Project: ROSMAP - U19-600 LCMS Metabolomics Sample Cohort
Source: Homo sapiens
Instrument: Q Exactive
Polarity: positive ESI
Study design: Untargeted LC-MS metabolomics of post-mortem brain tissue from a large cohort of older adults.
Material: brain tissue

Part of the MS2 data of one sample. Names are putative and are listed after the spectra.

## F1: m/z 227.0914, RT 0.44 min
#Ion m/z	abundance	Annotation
167.070	100	C9H11O3+ (loss of C2H4O2)
177.055	33	C10H9O3+ (loss of CH6O2)
149.060	16	C9H9O2+ (loss of C2H6O3)
168.074	10
121.065	9	C8H9O+ (loss of C3H6O4)
209.081	7	C11H13O4+ (loss of H2O)
137.060	7	C8H9O2+ (loss of C3H6O3)
157.990	6
131.049	5	C9H7O+ (loss of C2H8O4)
159.044	5	C10H7O2+ (loss of CH8O3)
## F2: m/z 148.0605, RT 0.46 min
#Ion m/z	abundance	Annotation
84.045	100	C4H6NO+ (loss of CH2O2 + H2O)
102.055	31	C4H8NO2+ (loss of CH2O2)
130.050	27	C5H8NO3+ (loss of H2O)
148.060	6	precursor
85.048	5
## F3: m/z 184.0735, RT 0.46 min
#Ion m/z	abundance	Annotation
184.073	100	precursor
86.097	51	C5H12N+ (loss of H3PO4)
113.964	40
125.000	33	C2H6O4P+ (loss of C3H9N)
60.082	11	C3H10N+ (loss of C2H5O4P)
131.974	11
84.960	8
141.959	7
114.957	7
72.938	6
117.980	6
114.964	5
114.968	5
116.972	4
159.969	4
115.965	3
90.948	3
87.100	3
99.045	3
95.050	3
125.060	3
161.970	2
132.967	2
## F4: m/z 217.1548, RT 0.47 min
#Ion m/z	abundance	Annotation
72.081	100	C4H10N+ (loss of C6H11NO3)
99.045	35	C5H7O2+ (loss of C5H14N2O)
86.061	12	C4H8NO+ (loss of C6H13NO2)
176.972	9
173.012	9
172.953	7
97.066	6	C6H9O+ (loss of C4H12N2O2)
61.041	6
118.087	6	C5H12NO2+ (loss of C5H9NO)
55.055	5	C4H7+ (loss of C6H14N2O3)
191.023	5
139.076	4	C8H11O2+ (loss of C2H10N2O)
73.085	4
109.065	4	C7H9O+ (loss of C3H12N2O2)
## F5: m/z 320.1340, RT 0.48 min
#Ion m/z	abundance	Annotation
141.055	100	C7H9O3+ (loss of C6H13NO5)
109.029	60	C6H5O2+
85.029	27	C4H5O2+
97.029	10	C5H5O2+
142.058	10
145.050	9	C6H9O4+ (loss of C7H13NO4)
70.066	8
127.039	7	C6H7O3+ (loss of C7H15NO5)
110.032	5
86.097	5
69.034	4	C4H5O+
## F6: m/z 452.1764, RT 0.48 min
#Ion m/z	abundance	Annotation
141.055	100	C7H9O3+
109.029	41	C6H5O2+
85.029	36	C4H5O2+
97.029	31	C5H5O2+
133.050	27	C5H9O4+
73.029	23	C3H5O2+
115.039	21	C5H7O3+
145.049	17	C6H9O4+
127.039	14	C6H7O3+
69.034	14	C4H5O+
177.055	13	C10H9O3+
57.034	10	C3H5O+
219.065	9	C12H11O4+
237.075	8	C12H13O5+
165.054	8	C9H9O3+
150.076	8	C5H12NO4+
61.029	7	C2H5O2+
142.058	6
207.065	6	C11H11O4+
267.086	6
55.019	5	C3H3O+
193.049	4	C10H9O4+
325.777	4
132.066	4
179.092	4	C7H15O5+
## F7: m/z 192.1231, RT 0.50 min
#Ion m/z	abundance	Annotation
139.075	100	C8H11O2+ (loss of 2 H2O + NH3)
157.086	91	C8H13O3+ (loss of H2O + NH3)
129.055	54	C6H9O3+ (loss of C2H9NO)
97.065	43	C6H9O+ (loss of C2H9NO3)
115.076	39	C6H11O2+ (loss of C2H7NO2)
111.081	38	C7H11O+ (loss of CH7NO3)
188.925	22
87.045	21	C4H7O2+ (loss of C4H11NO2)
175.097	20	C8H15O4+ (loss of NH3)
101.060	18	C5H9O2+ (loss of C3H9NO2)
128.019	17
170.914	15
135.044	14
152.071	13
86.060	10
129.091	10	C7H13O2+ (loss of CH5NO2)
107.960	9
146.060	9
158.089	9
141.971	8
83.086	8	C6H11+ (loss of C2H7NO4)
170.973	8
142.979	8
140.079	8
69.071	7	C5H9+ (loss of C3H9NO4)
123.965	6
73.029	6	C3H5O2+ (loss of C5H13NO2)
89.060	6	C4H9O2+ (loss of C4H9NO2)
## F8: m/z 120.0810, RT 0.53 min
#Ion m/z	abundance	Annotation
120.081	100	precursor
103.055	23	C8H7+ (loss of NH3)
93.070	7	C7H9+ (loss of HCN)
91.055	2	C7H7+ (loss of CH3N)
104.058	2
61.041	2
97.008	1
95.050	1
## F9: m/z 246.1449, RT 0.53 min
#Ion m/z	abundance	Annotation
166.086	100	C9H12NO2+ (loss of CH8N2O2)
212.092	94
141.102	65	C7H13N2O+ (loss of C3H7NO3)
187.108	60	C8H15N2O3+ (loss of C2H5NO)
86.097	49	C5H12N+ (loss of C5H8N2O4)
87.056	49	C3H7N2O+ (loss of C7H13NO3)
229.118	38	C10H17N2O4+ (loss of NH3)
124.087	30	C6H10N3+ (loss of C4H10O4)
132.102	26	C6H14NO2+ (loss of C4H6N2O2)
200.139	22	C9H18N3O2+ (loss of CH2O2)
69.071	20	C5H9+ (loss of C5H11N3O4)
98.024	19	C4H4NO2+ (loss of C6H16N2O2)
110.024	19	C5H4NO2+ (loss of C5H16N2O2)
224.927	14
213.095	12
74.097	11	C4H12N+ (loss of C6H8N2O4)
124.040	11	C6H6NO2+ (loss of C4H14N2O2)
155.118	9	C8H15N2O+ (loss of C2H5NO3)
167.090	9
115.076	9	C6H11O2+ (loss of C4H9N3O2)
113.108	9	C6H13N2+ (loss of C4H7NO4)
169.097	8	C8H13N2O2+ (loss of C2H7NO2)
230.121	7
96.081	7	C6H10N+ (loss of C4H10N2O4)
142.105	7
183.113	6	C9H15N2O2+ (loss of CH5NO2)
97.065	5	C6H9O+ (loss of C4H11N3O3)
70.066	5	C4H8N+ (loss of C6H12N2O4)
## F10: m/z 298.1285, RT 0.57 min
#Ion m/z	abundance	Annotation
85.029	100	C4H5O2+
73.065	72	C4H9O+
280.118	57	C14H18NO5+ (loss of H2O)
234.113	48	C13H16NO3+ (loss of CH2O2 + H2O)
145.050	43	C6H9O4+ (loss of C8H11NO2)
127.039	32	C6H7O3+ (loss of C8H13NO3)
262.108	30	C14H16NO4+ (loss of 2 H2O)
97.029	23	C5H5O2+
120.081	19	C8H10N+ (loss of C6H10O6)
132.081	13	C9H10N+ (loss of C5H10O6)
69.034	12	C4H5O+
131.058	10
235.116	9
119.071	9	C5H11O3+ (loss of C9H9NO3)
101.060	9	C5H9O2+ (loss of C9H11NO4)
281.121	8
166.086	8	C9H12NO2+ (loss of C5H8O4)
146.053	8
91.040	7	C3H7O3+
263.111	7
144.081	7	C10H10N+ (loss of C4H10O6)
109.029	7	C6H5O2+ (loss of C8H15NO4)
198.092	7	C13H12NO+ (loss of CH8O5)
91.055	6	C7H7+
252.124	6	C13H18NO4+ (loss of CH2O2)
111.878	5
87.045	5	C4H7O2+
134.059	5
## F11: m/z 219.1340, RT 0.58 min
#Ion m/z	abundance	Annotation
90.055	100	C3H8NO2+ (loss of C6H11NO2)
202.107	33	C9H16NO4+ (loss of NH3)
60.045	29	C2H6NO+ (loss of C7H13NO3)
132.102	26	C6H14NO2+ (loss of C3H5NO2)
184.097	23	C9H14NO3+ (loss of H2O + NH3)
86.097	18	C5H12N+ (loss of C4H7NO4)
116.035	15	C4H6NO3+ (loss of C5H13NO)
173.129	14	C8H17N2O2+ (loss of CH2O2)
124.076	13	C7H10NO+ (loss of C2H9NO3)
72.045	10	C3H6NO+ (loss of C6H13NO3)
85.065	8	C5H9O+ (loss of C4H10N2O3)
142.086	7	C7H12NO2+ (loss of C2H7NO2)
98.024	7	C4H4NO2+ (loss of C5H15NO2)
103.076	7	C5H11O2+ (loss of C4H8N2O2)
219.134	4	precursor
95.050	4	C6H7O+ (loss of C3H12N2O3)
## F12: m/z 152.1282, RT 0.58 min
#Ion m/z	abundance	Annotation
59.050	100	C3H7O+ (loss of C3H11NO2)
95.050	22
111.081	14
130.017	7
117.091	5	C6H13O2+ (loss of H2O + NH3)
111.969	5
## F13: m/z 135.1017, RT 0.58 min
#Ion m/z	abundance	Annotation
59.050	100	C3H7O+ (loss of C3H8O2)
74.024	15
88.040	10
## F14: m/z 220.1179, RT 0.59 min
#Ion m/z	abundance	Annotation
90.055	100	C3H8NO2+ (loss of C6H10O3)
202.107	31	C9H16NO4+ (loss of H2O)
220.118	30	precursor
184.097	21	C9H14NO3+ (loss of 2 H2O)
116.034	15	C4H6NO3+ (loss of C5H12O2)
124.076	12	C7H10NO+ (loss of C2H8O4)
72.045	9	C3H6NO+ (loss of C6H12O4)
85.065	8	C5H9O+ (loss of C4H9NO4)
98.024	7	C4H4NO2+ (loss of C5H14O3)
103.076	7	C5H11O2+ (loss of C4H7NO3)
142.086	6	C7H12NO2+ (loss of C2H6O3)
## F15: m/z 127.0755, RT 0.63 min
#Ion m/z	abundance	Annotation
85.029	100	C4H5O2+ (loss of C3H6)
81.070	68	C6H9+ (loss of CH2O2)
127.076	34	precursor
79.055	20	C6H7+ (loss of CH4O2)
81.034	18	C5H5O+ (loss of C2H6O)
85.065	14	C5H9O+ (loss of C2H2O)
100.025	14
109.065	12	C7H9O+ (loss of H2O)
83.050	11	C5H7O+ (loss of C2H4O)
105.004	10
71.050	9	C4H7O+ (loss of C3H4O)
57.034	9	C3H5O+ (loss of C4H6O)
82.074	6
109.029	5
86.032	5
67.055	5	C5H7+ (loss of C2H4O2)
86.993	4
## F16: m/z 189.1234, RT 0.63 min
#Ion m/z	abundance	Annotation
86.097	100	C5H12N+ (loss of C3H5NO3)
132.102	67	C6H14NO2+ (loss of C2H3NO)
143.118	43	C7H15N2O+ (loss of CH2O2)
130.050	7	C5H8NO3+ (loss of C3H9N)
87.100	6
133.105	5
## F17: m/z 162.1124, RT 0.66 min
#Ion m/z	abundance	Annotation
127.076	100	C7H11O2+ (loss of H2O + NH3)
139.982	57
84.960	35
81.070	25	C6H9+ (loss of CH7NO3)
85.029	17	C4H5O2+ (loss of C3H11NO)
99.081	12	C6H11O+ (loss of CH5NO2)
116.966	11
80.946	11
128.079	8
71.050	8	C4H7O+ (loss of C3H9NO2)
102.971	7
140.030	7
105.034	7
117.980	7
117.055	6	C5H9O3+ (loss of C2H7N)
69.034	5	C4H5O+ (loss of C3H11NO2)
109.065	5	C7H9O+ (loss of 2 H2O + NH3)
143.997	5
99.045	5	C5H7O2+ (loss of C2H9NO)
113.964	5
114.957	4
## F18: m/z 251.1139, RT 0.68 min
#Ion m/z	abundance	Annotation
137.046	100	C5H5N4O+ (loss of C6H10O2)
251.114	45	precursor
97.065	14	C6H9O+ (loss of C5H6N4O2)
138.049	7
73.066	6	C4H9O+ (loss of C7H6N4O2)
69.071	4	C5H9+ (loss of C6H6N4O3)
## F19: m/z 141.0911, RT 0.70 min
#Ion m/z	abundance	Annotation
97.065	100	C6H9O+ (loss of C2H4O)
113.964	41
72.938	15
131.974	8
55.019	8	C3H3O+ (loss of C5H10O)
90.948	8
98.069	7
56.943	4
## F20: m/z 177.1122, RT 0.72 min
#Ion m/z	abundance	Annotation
97.065	100	C6H9O+ (loss of C2H8O3)
141.091	67	C8H13O2+ (loss of 2 H2O)
128.951	11
123.081	8	C8H11O+ (loss of 3 H2O)
142.094	7
98.069	7
95.086	6	C7H11+ (loss of CH6O4)
81.071	5	C6H9+ (loss of C2H8O4)
88.040	5
135.945	5
146.961	5
## F21: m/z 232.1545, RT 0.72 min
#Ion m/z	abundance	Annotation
85.029	100	C4H5O2+ (loss of C7H17NO2)
232.154	33	precursor
86.097	18	C5H12N+ (loss of C6H10O4)
60.082	11	C3H10N+ (loss of C8H12O4)
173.081	10	C8H13O4+ (loss of C3H9N)
181.086	4
## F22: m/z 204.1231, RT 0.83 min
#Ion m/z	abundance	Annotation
141.091	100	C8H13O2+ (loss of CH5NO2)
169.086	63	C9H13O3+ (loss of H2O + NH3)
81.070	36	C6H9+ (loss of C3H9NO4)
109.065	30	C7H9O+ (loss of C2H9NO3)
187.097	28	C9H15O4+ (loss of NH3)
127.076	21	C7H11O2+ (loss of C2H7NO2)
123.081	16	C8H11O+ (loss of CH7NO3)
99.081	16	C6H11O+ (loss of C3H7NO3)
151.075	11	C9H11O2+ (loss of 2 H2O + NH3)
142.094	9
170.089	9
163.940	7
128.951	6
95.086	6	C7H11+ (loss of C2H7NO4)

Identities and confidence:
F1 (227.0914): Likely formula C11H14O5 ([M+H]+, ion C11H15O5+). Confidence 0.97.
F2 (148.0605): glutamic acid, C5H9NO4, [M+H]+, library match (level 2). SMILES O=C(O)C(N)CCC(=O)O
F3 (184.0735): Composition C5H15NO4P+; not identified further. Confidence 1.00.
F4 (217.1548): Likely formula C10H20N2O3 ([M+H]+, ion C10H21N2O3+). Class: Carboxylic acids and derivatives. Confidence 0.96.
Chance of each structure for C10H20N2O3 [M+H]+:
Valylvaline, CC(C)C(N)C(=O)NC(C(=O)O)C(C)C, p=19%
other, p=81%
F5 (320.1340): Likely formula C13H18O8 ([M+NH4]+, ion C13H22NO8+). Class: Organooxygen compounds.
Chance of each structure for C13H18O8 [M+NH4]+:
Methoxybenzenediol + O-Hex, COc1cc(O)ccc1OC1OC(CO)C(O)C(O)C1O, p=26%
COc1cc(O)cc(OC2OC(CO)C(O)C(O)C2O)c1, p=13%
Tachioside, COc1cc(OC2OC(CO)C(O)C(O)C2O)ccc1O, p=12%
COc1ccc(O)c(OC2OC(CO)C(O)C(O)C2O)c1, p=7%
COc1c(O)cccc1OC1OC(CO)C(O)C(O)C1O, p=6%
other, p=36%
F6 (452.1764): Likely formula C18H26O12 ([M+NH4]+, ion C18H30NO12+). Class: Organooxygen compounds.
Chance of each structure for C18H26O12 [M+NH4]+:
COc1cc(OC2OC(COC3OCC(O)C(O)C3O)C(O)C(O)C2O)ccc1O, p=30%
Capparoside a, COc1cc(O)ccc1OC1OC(COC2OCC(O)C(O)C2O)C(O)C(O)C1O, p=11%
other, p=59%
F7 (192.1231): Composition C8H18NO4+; not identified further.
F8 (120.0810): Composition C8H10N+; not identified further.
F9 (246.1449): Likely formula C10H19N3O4 ([M+H]+, ion C10H20N3O4+). Confidence 0.97.
Chance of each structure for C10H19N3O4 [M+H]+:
Asparaginyl-Isoleucine, CCC(C)C(NC(=O)C(N)CC(N)=O)C(=O)O, p=18%
Asn-Leu, CC(C)CC(NC(=O)C(N)CC(N)=O)C(=O)O, p=4%
other, p=78%
F10 (298.1285): Likely formula C14H19NO6 ([M+H]+, ion C14H20NO6+). Confidence 0.92.
Chance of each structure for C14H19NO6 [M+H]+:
OCC1OC(OC2CNc3ccccc32)C(O)C(O)C1O, p=16%
OCC1OC(ON=CCc2ccccc2)C(O)C(O)C1O, p=6%
other, p=78%
F11 (219.1340): Likely formula C9H18N2O4 ([M+H]+, ion C9H19N2O4+). Class: Carboxylic acids and derivatives. Confidence 0.96.
Chance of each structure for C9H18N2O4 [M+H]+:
Pantothenamide, CC(C)(CO)C(O)C(=O)NCCC(N)=O, p=47%
CC(C)(CN)C(O)C(=O)NCCC(=O)O, p=4%
other, p=49%
F12 (152.1282): Likely formula C6H14O3 ([M+NH4]+, ion C6H18NO3+). Confidence 0.96.
Chance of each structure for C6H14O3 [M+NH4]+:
poly(propylene glycol) macromolecule, CC(O)COC(C)CO, p=11%
1,1'-oxydi-2-propanol, CC(O)COCC(C)O, p=7%
other, p=82%
F13 (135.1017): Likely formula C6H14O3 ([M+H]+, ion C6H15O3+). Class: Organooxygen compounds. Confidence 0.97.
F14 (220.1179): Level 2: pantothenic acid | C9H17NO5 | [M+H]+ | CC(C)(CO)C(O)C(=O)NCCC(=O)O Isomers are not excluded.
F15 (127.0755): Composition C7H11O2+; not identified further.
F16 (189.1234): Likely formula C8H16N2O3 ([M+H]+, ion C8H17N2O3+). Class: Carboxylic acids and derivatives. Confidence 0.96.
Chance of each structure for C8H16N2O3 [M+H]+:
Gly-Ile, CCC(C)C(NC(=O)CN)C(=O)O, p=15%
Gly-Leu, CC(C)CC(NC(=O)CN)C(=O)O, p=12%
other, p=73%
F17 (162.1124): Likely formula C7H12O3 ([M+NH4]+, ion C7H16NO3+). Confidence 0.92.
Chance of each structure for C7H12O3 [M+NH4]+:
3-Butyrl propionic acid, CCCC(=O)CCC(=O)O, p=14%
other, p=86%
F18 (251.1139): Likely formula C11H14N4O3 ([M+H]+, ion C11H15N4O3+). Confidence 0.95.
Chance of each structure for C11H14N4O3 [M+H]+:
O=C(O)CCCCCn1cnc2c(=O)[nH]cnc21 (in silico), p=18%
Aristeromycin M, CC1CC(n2cnc3c(=O)[nH]cnc32)C(O)C1O, p=6%
other, p=76%
F19 (141.0911): Composition C8H13O2+; not identified further. Confidence 1.00.
Chance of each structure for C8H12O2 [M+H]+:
ethenyl hex-2-enoate, C=COC(=O)C=CCCC, p=23%
6-ethenoxyhex-1-en-3-one, C=COCCCC(=O)C=C, p=7%
CCCC=CC(=O)CC=O (in silico), p=5%
5-oxooct-6-enal, CC=CC(=O)CCCC=O, p=4%
ethenyl 4-methylpent-2-enoate, C=COC(=O)C=CC(C)C, p=4%
other, p=57%
F20 (177.1122): Likely formula C8H16O4 ([M+H]+, ion C8H17O4+). Confidence 0.95.
Chance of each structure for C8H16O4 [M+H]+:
CC(O)C1(O)CCC(O)OC1C (in silico), p=18%
2,3-Dihydropyrenophorolic acid, CC(O)CCC(O)CCC(=O)O, p=4%
other, p=78%
F21 (232.1545): CAR 4:0, C11H21NO4, [M+H]+; acylcarnitine by its class-specific fragments.
F22 (204.1231): Likely formula C9H14O4 ([M+NH4]+, ion C9H18NO4+).
